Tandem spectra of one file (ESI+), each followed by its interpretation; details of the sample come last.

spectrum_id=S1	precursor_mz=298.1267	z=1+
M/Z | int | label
280.1176 | 100 | C14H18NO5+ loss of H2O
234.1126 | 78 | C13H16NO3+ loss of CH2O2 + H2O
120.0808 | 41 | C8H10N+
262.1072 | 39 | C14H16NO4+ loss of 2 H2O
84.0810 | 32 | C5H10N+
126.0550 | 18 | C6H8NO2+
132.0808 | 17 | C9H10N+
131.0578 | 17 | 
281.1211 | 16 | 
130.0863 | 15 | C6H12NO2+
166.0864 | 12 | C9H12NO2+
235.1160 | 12 | 
185.0534 | 12 | 
86.0965 | 11 | C5H12N+
216.1023 | 10 | C13H14NO2+ loss of CH6O4
252.1229 | 10 | C13H18NO4+ loss of CH2O2
198.0913 | 9 | C13H12NO+
70.0655 | 9 | C4H8N+
144.0808 | 8 | C10H10N+
126.0914 | 8 | C7H12NO+
91.0543 | 7 | C7H7+
192.1018 | 7 | C11H14NO2+
156.0811 | 7 | C11H10N+
87.0317 | 7 | 
130.0653 | 6 | C9H8N+
255.1340 | 6 | 
263.1110 | 6 | 
178.0863 | 5 | C10H12NO2+
Result: C14H20NO6+; most likely C14H19NO6 as [M+H]+. No structure assigned. Class: Carboxylic acids and derivatives. (p = 0.94). tR 0.8 min.
Candidates for C14H19NO6 [M+H]+, with the chance of each: O=C(O)C(Cc1ccccc1)NCC1(O)OCC(O)C1O (24%); O=C(O)C(Cc1ccccc1)NCC(=O)C(O)C(O)CO (19%); other (57%)

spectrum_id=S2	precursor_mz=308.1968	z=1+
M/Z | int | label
308.1964 | 100 | precursor
86.0966 | 17 | C5H12N+
137.1075 | 15 | C8H13N2+
84.0810 | 13 | C5H10N+
70.0655 | 12 | C4H8N+
264.2068 | 10 | C15H26N3O+ loss of CO2
202.0977 | 8 | 
72.0811 | 7 | C4H10N+
266.1862 | 7 | C14H24N3O2+ loss of C2H2O
130.0863 | 6 | C6H12NO2+
116.0706 | 5 | C5H10NO2+
110.0715 | 4 | C5H8N3+
188.0705 | 4 | 
290.1592 | 4 | 
84.0445 | 4 | C4H6NO+
129.1023 | 4 | C6H13N2O+
88.0394 | 3 | C3H6NO2+
60.0449 | 3 | C2H6NO+
85.0285 | 3 | C4H5O2+
104.0529 | 3 | 
272.1486 | 3 | 
221.1650 | 3 | C13H21N2O+ loss of C3H5NO2
56.0501 | 3 | C3H6N+
74.0604 | 3 | C3H8NO+
178.0718 | 2 | 
132.0811 | 2 | C9H10N+
126.0916 | 2 | C7H12NO+
156.0773 | 2 | C6H10N3O2+
Result: C16H26N3O3+; most likely C16H25N3O3 as [M+H]+. No structure assigned. Class: Carboxylic acids and derivatives. (p = 0.74). tR 0.9 min.

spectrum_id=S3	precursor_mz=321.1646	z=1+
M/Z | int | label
267.1339 | 100 | C13H19N2O4+ loss of 3 H2O
86.0966 | 77 | C5H12N+
116.0707 | 75 | C5H10NO2+
221.1288 | 62 | C12H17N2O2+
189.0872 | 56 | C7H13N2O4+
161.0923 | 48 | C6H13N2O3+
143.0817 | 42 | C6H11N2O2+
132.1021 | 35 | C6H14NO2+
84.0810 | 33 | C5H10N+
70.0655 | 30 | C4H8N+
72.0811 | 21 | C4H10N+
74.0604 | 21 | C3H8NO+
108.0446 | 20 | C6H6NO+
255.1339 | 20 | C12H19N2O4+ loss of CH6O3
268.1373 | 19 | 
98.0602 | 19 | C5H8NO+
60.0449 | 18 | C2H6NO+
203.1206 | 16 | 
189.1233 | 14 | C8H17N2O3+
110.0714 | 14 | 
104.0529 | 13 | 
302.1723 | 12 | 
143.1181 | 12 | C7H15N2O+
173.1290 | 12 | C8H17N2O2+
130.0864 | 11 | C6H12NO2+
285.1445 | 11 | C13H21N2O5+ loss of 2 H2O
56.0500 | 11 | C3H6N+
84.0446 | 10 | C4H6NO+
Result: C13H25N2O7+; most likely C13H24N2O7 as [M+H]+. No structure assigned. (p = 0.91). tR 0.7 min.

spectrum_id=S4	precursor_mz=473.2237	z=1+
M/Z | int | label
70.0655 | 100 | C4H8N+
199.1076 | 28 | C9H15N2O3+
227.1032 | 24 | C10H15N2O4+
229.1543 | 18 | C11H21N2O3+
86.0965 | 18 | C5H12N+
215.1394 | 17 | C10H19N2O3+
72.0811 | 15 | C4H10N+
229.1191 | 12 | C10H17N2O4+
118.0863 | 12 | C5H12NO2+
84.0809 | 11 | C5H10N+
116.0709 | 9 | C5H10NO2+
473.2264 | 8 | precursor
84.0446 | 7 | C4H6NO+
356.1459 | 7 | C15H22N3O7+
183.1129 | 6 | C9H15N2O2+
129.1023 | 6 | C6H13N2O+
245.1138 | 6 | C10H17N2O5+
102.0552 | 5 | C4H8NO2+
71.0688 | 4 | 
259.0930 | 3 | 
110.0715 | 2 | 
228.1065 | 2 | 
231.0976 | 2 | 
187.1074 | 2 | 
241.0829 | 2 | 
87.0557 | 2 | 
141.1019 | 2 | 
130.0860 | 2 | 
Result: C20H33N4O9+; most likely C20H32N4O9 as [M+H]+. No structure assigned. (p = 0.95). tR 0.9 min.
Candidates for C20H32N4O9 [M+H]+, with the chance of each: CC(C)C(NC(=O)C(CCC(=O)O)NC(=O)C(CCC(=O)O)NC(=O)C1CCCN1)C(=O)O (in silico) (12%); other (88%)

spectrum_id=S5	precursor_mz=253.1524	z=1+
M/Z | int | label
253.1523 | 100 | precursor
148.1122 | 65 | C10H14N+
84.0810 | 32 | C5H10N+
140.0343 | 30 | 
140.0683 | 21 | C5H11NNaO2+
104.1070 | 17 | C5H14NO+
70.0656 | 16 | C4H8N+
86.0966 | 13 | C5H12N+
120.0808 | 12 | C8H10N+
154.0839 | 11 | C6H13NNaO2+ loss of C5H9NO
195.1128 | 9 | 
149.1162 | 8 | 
166.0861 | 8 | C9H12NO2+ loss of C2H10NNaO
72.0811 | 7 | C4H10N+
192.1011 | 6 | 
82.0654 | 6 | C5H8N+
129.1022 | 5 | C6H13N2O+
110.0715 | 5 | 
165.1029 | 4 | C9H13N2O+ loss of C2H9NaO2
122.0964 | 4 | C8H12N+
87.0442 | 4 | C4H7O2+
69.0702 | 3 | C5H9+
130.0860 | 3 | C6H12NO2+
116.0705 | 3 | C5H10NO2+
136.0758 | 3 | C8H10NO+
128.0706 | 3 | C6H10NO2+
96.0807 | 3 | C6H10N+
108.0442 | 3 | C6H6NO+
Result: C11H22N2NaO3+; most likely C11H22N2O3 as [M+Na]+. No structure assigned. Class: Carboxylic acids and derivatives. (p = 0.93). tR 0.8 min.

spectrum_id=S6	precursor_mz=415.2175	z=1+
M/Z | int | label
70.0655 | 100 | C4H8N+
187.1079 | 66 | C8H15N2O3+
215.1393 | 60 | C10H19N2O3+
86.0967 | 27 | C5H12N+
84.0810 | 14 | C5H10N+
72.0811 | 13 | C4H10N+
116.0709 | 9 | C5H10NO2+
173.0926 | 8 | C7H13N2O3+
217.1185 | 8 | C9H17N2O4+
188.1113 | 7 | 
110.0715 | 7 | C5H8N3+
302.1355 | 6 | C12H20N3O6+
216.1420 | 6 | 
102.0548 | 6 | C4H8NO2+
84.0445 | 5 | C4H6NO+
71.0689 | 5 | 
238.0716 | 4 | C11H12NO5+
74.0602 | 4 | C3H8NO+
169.1338 | 4 | 
129.1026 | 4 | 
140.0682 | 4 | 
130.0865 | 4 | 
155.0814 | 4 | 
185.0923 | 3 | 
229.1544 | 3 | 
136.0755 | 3 | 
183.1131 | 3 | 
227.1028 | 2 | 
Result: C18H31N4O7+; most likely C18H30N4O7 as [M+H]+. No structure assigned. (p = 0.98). tR 0.9 min.

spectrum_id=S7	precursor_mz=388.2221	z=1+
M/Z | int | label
70.0655 | 100 | C4H8N+
215.1394 | 84 | C10H19N2O3+
72.0811 | 69 | C4H10N+
86.0966 | 64 | C5H12N+
214.1188 | 25 | C9H16N3O3+
84.0446 | 16 | C4H6NO+
216.1428 | 15 | 
84.0810 | 14 | C5H10N+
129.0659 | 12 | C5H9N2O2+
240.0980 | 11 | C10H14N3O4+
217.1188 | 11 | C9H17N2O4+
370.2097 | 10 | C16H28N5O5+ loss of H2O
186.1242 | 9 | C8H16N3O2+
169.0973 | 8 | C8H13N2O2+
116.0707 | 8 | C5H10NO2+
187.1083 | 7 | C8H15N2O3+
203.1392 | 7 | C9H19N2O3+
175.1080 | 7 | C7H15N2O3+
128.0822 | 6 | C5H10N3O+
197.0920 | 6 | C9H13N2O3+
157.1338 | 6 | C8H17N2O+
171.1128 | 6 | C8H15N2O2+
129.1024 | 6 | C6H13N2O+
127.0866 | 6 | C6H11N2O+
132.1021 | 6 | C6H14NO2+
100.0757 | 6 | C5H10NO+
143.1181 | 5 | C7H15N2O+
83.0605 | 5 | C4H7N2+
Result: C16H30N5O6+; most likely C16H29N5O6 as [M+H]+. No structure assigned. (p = 0.94). tR 0.8 min.

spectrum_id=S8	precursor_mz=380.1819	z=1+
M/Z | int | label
70.0655 | 100 | C4H8N+
120.0809 | 66 | C8H10N+
217.1188 | 32 | C9H17N2O4+
86.0966 | 27 | C5H12N+
234.1244 | 26 | C12H16N3O2+
136.0759 | 24 | C8H10NO+
279.1338 | 22 | C14H19N2O4+
266.1110 | 20 | 
72.0812 | 20 | C4H10N+
380.1841 | 20 | precursor
84.0810 | 20 | C5H10N+
116.0706 | 19 | C5H10NO2+
171.1131 | 16 | C8H15N2O2+
74.0605 | 15 | C3H8NO+
199.1077 | 14 | C9H15N2O3+
262.1180 | 11 | C13H16N3O3+
217.0977 | 11 | C12H13N2O2+
188.0708 | 11 | C11H10NO2+
84.0445 | 10 | C4H6NO+
248.1009 | 9 | 
132.1020 | 9 | C6H14NO2+
102.0550 | 9 | C4H8NO2+
219.1313 | 9 | 
219.1531 | 8 | 
233.1281 | 8 | C13H17N2O2+
130.0651 | 8 | C9H8N+
169.0585 | 7 | 
130.0500 | 7 | C5H8NO3+
Result: C18H26N3O6+; most likely C18H25N3O6 as [M+H]+. No structure assigned. (p = 0.94). tR 1.0 min.
Candidates for C18H25N3O6 [M+H]+, with the chance of each: Tyr-Thr-Pro, CC(O)C(NC(=O)C(N)Cc1ccc(O)cc1)C(=O)N1CCCC1C(=O)O (16%); Thr-Tyr-Pro, CC(O)C(N)C(=O)NC(Cc1ccc(O)cc1)C(=O)N1CCCC1C(=O)O (6%); other (78%)

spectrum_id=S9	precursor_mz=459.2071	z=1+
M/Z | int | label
70.0655 | 100 | C4H8N+
215.1394 | 92 | C10H19N2O3+
229.1549 | 39 | C11H21N2O3+
86.0966 | 13 | C5H12N+
116.0707 | 12 | C5H10NO2+
72.0811 | 12 | C4H10N+
216.1426 | 11 | 
187.1080 | 9 | C8H15N2O3+
217.0823 | 8 | C8H13N2O5+
230.1580 | 8 | 
181.0613 | 6 | C8H9N2O3+
71.0688 | 5 | 
84.0445 | 5 | C4H6NO+
102.0551 | 4 | C4H8NO2+
245.0768 | 4 | 
84.0810 | 3 | 
183.1127 | 3 | 
169.1339 | 3 | 
118.0865 | 3 | 
129.1026 | 2 | 
199.0718 | 2 | 
88.0395 | 2 | 
245.1125 | 2 | 
181.0972 | 2 | 
203.1031 | 2 | 
147.0764 | 2 | 
217.1177 | 2 | 
129.0660 | 2 | 
Result: Composition C19H31N4O9+; not identified further. (p = 0.92). tR 0.9 min.

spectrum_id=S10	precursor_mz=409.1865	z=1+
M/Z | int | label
188.0708 | 100 | C11H10NO2+
205.0974 | 32 | C11H13N2O2+
146.0602 | 17 | C9H8NO+
189.0742 | 12 | 
206.1009 | 4 | 
70.0655 | 4 | 
120.0809 | 3 | 
86.0966 | 3 | 
136.0758 | 3 | 
159.0920 | 3 | 
144.0808 | 2 | 
234.1241 | 2 | 
322.1734 | 1 | 
147.0642 | 1 | 
182.0811 | 1 | 
118.0651 | 1 | 
132.0809 | 1 | 
116.0707 | 1 | 
84.0810 | 1 | 
Result: Composition C22H25N4O4+; not identified further. Class: Indoles and derivatives. (p = 0.99). tR 1.0 min.
Candidates for C11H12N2O2 [2M+H]+, with the chance of each: Tryptophan, NC(Cc1c[nH]c2ccccc12)C(=O)O (30%); other (70%)

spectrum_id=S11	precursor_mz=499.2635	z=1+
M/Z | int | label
253.1295 | 100 | C11H17N4O3+
235.1191 | 85 | C11H15N4O2+
156.0770 | 81 | C6H10N3O2+
110.0714 | 36 | C5H8N3+
70.0655 | 34 | C4H8N+
120.0809 | 30 | C8H10N+
72.0811 | 18 | C4H10N+
254.1324 | 12 | 
219.1493 | 12 | C13H19N2O+
236.1227 | 11 | 
116.0707 | 10 | C5H10NO2+
166.0616 | 7 | C7H8N3O2+
188.0708 | 7 | C11H10NO2+
247.1438 | 5 | C14H19N2O2+
84.0809 | 4 | C5H10N+
86.0968 | 4 | 
229.1554 | 4 | 
207.1247 | 4 | 
157.0803 | 3 | 
272.1349 | 3 | 
121.0842 | 3 | 
138.0663 | 3 | 
162.1026 | 3 | 
183.1245 | 2 | 
118.0864 | 2 | 
112.0874 | 2 | 
205.0977 | 2 | 
191.1292 | 2 | 
Result: Composition C25H35N6O5+; not identified further. (p = 1.00). tR 1.1 min.

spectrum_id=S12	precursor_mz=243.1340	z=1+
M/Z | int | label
86.0966 | 100 | C5H12N+
132.1020 | 56 | C6H14NO2+
84.0446 | 54 | C4H6NO+
197.1285 | 50 | C10H17N2O2+ loss of CH2O2
180.0656 | 32 | 
70.0655 | 18 | C4H8N+
84.0810 | 15 | C5H10N+
129.1022 | 15 | 
243.1356 | 14 | precursor
72.0811 | 14 | C4H10N+
152.0705 | 9 | 
129.0660 | 6 | C5H9N2O2+
126.0551 | 6 | 
87.0998 | 6 | 
198.0767 | 6 | 
198.1316 | 5 | 
116.0708 | 5 | C5H10NO2+
141.0661 | 5 | 
226.0709 | 4 | 
110.0714 | 4 | 
114.0661 | 4 | 
85.0480 | 3 | 
102.0550 | 3 | 
69.0702 | 3 | C5H9+
74.0603 | 3 | 
133.1056 | 3 | 
225.1237 | 3 | C11H17N2O3+ loss of H2O
130.0863 | 2 | C6H12NO2+
Result: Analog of Pyroglutamylvaline (CC(C)C(NC(=O)C1CCC(=O)N1)C(=O)O); mass difference +14.0157, +CH2. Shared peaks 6, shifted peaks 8. Likely C11H18N2O4, observed as [M+H]+. The formula is firmer than the structure. tR 0.8 min.

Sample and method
Organism: Mus musculus
Mass spectrometer: QExactive
Study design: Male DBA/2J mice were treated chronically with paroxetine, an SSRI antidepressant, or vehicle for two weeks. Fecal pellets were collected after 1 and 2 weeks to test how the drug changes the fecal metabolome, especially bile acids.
Sample metadata: strain: DBA/2J; material: feces; time: 2 weeks
Dataset: Mouse Paroxetine administration
Keywords: fecal metabolome, paroxetine, mouse
